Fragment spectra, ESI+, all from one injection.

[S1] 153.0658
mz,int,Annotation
153.0660,100,C7H9N2O2+ (precursor)
136.0758,1,
135.0917,2,
135.0553,1,C7H7N2O+ (H2O lost)
126.0550,19,C6H8NO2+ (HCN lost)
123.0916,1,
122.0237,4,C6H4NO2+ (CH5N lost)
110.0601,15,C6H8NO+ (HNCO lost)
108.0443,6,C6H6NO+ (CH3NO lost)
96.0444,7,C5H6NO+ (C2H3NO lost)
95.0128,1,C5H3O2+ (C2H6N2 lost)
92.0494,16,C6H6N+ (CH3NO2 lost)
84.0443,2,C4H6NO+ (C3H3NO lost)
82.0651,2,C5H8N+ (C2HNO2 lost)
80.0494,8,C5H6N+ (C2H3NO2 lost)
78.0337,3,C5H4N+ (C2H5NO2 lost)
70.0650,1,C4H8N+ (C3HNO2 lost)
70.0287,2,C3H4NO+ (C4H5NO lost)
67.0416,4,
65.0385,3,C5H5+ (C2H4N2O2 lost)
55.0542,1,C4H7+ (C3H2N2O2 lost)
53.0386,7,C4H5+
Interpretation: [M+H]+ of C7H8N2O2: N1-Methyl-2-pyridone-5-carboxamide, Cn1cc(C(N)=O)ccc1=O, or an isomer much like it. Class: Pyridines and derivatives. Estimated probability 0.97. Observed at 18.3 min.
Possible structures for C7H8N2O2 [M+H]+ (probability): N1-Methyl-2-pyridone-5-carboxamide, Cn1cc(C(N)=O)ccc1=O (0.48) | something else (0.52)

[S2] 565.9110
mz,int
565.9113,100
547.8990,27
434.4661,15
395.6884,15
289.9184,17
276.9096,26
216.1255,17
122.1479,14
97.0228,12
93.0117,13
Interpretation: No confident match or formula. Observed at 18.3 min.

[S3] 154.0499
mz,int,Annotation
154.0497,100,C7H8NO3+ (precursor)
136.0755,6,
127.0582,3,
126.1025,2,
126.0914,2,
126.0548,2,C6H8NO2+ (CO lost)
111.0631,3,
110.0601,2,C6H8NO+ (CO2 lost)
109.0759,3,
108.0806,12,
108.0443,6,C6H6NO+ (CH2O2 lost)
95.0603,3,
95.0128,2,C5H3O2+ (C2H5NO lost)
92.0493,14,C6H6N+ (CH2O3 lost)
84.0807,2,
80.0494,5,C5H6N+ (C2H2O3 lost)
79.0542,2,C6H7+ (CHNO3 lost)
70.0650,2,C4H8N+ (C3O3 lost)
68.0494,2,C4H6N+ (C3H2O3 lost)
59.0729,5,
58.0651,6,
53.0386,5,C4H5+
Interpretation: Ion C7H8NO3+, likely [M+H]+ of C7H7NO3; structure open. Estimated probability 0.95. Observed at 18.3 min.

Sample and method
MS platform: Orbitrap Fusion Lumos
Preparation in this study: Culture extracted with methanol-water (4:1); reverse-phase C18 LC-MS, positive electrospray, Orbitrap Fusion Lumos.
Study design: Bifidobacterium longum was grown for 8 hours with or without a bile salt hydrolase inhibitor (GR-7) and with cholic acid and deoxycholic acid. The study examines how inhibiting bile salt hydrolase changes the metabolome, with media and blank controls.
Extract: methanol-water (4:1)
Material: culture
Method: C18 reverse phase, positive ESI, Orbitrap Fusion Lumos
Treatment: cholic acid and deoxycholic acid without GR-7
Run type: medium control
Dataset: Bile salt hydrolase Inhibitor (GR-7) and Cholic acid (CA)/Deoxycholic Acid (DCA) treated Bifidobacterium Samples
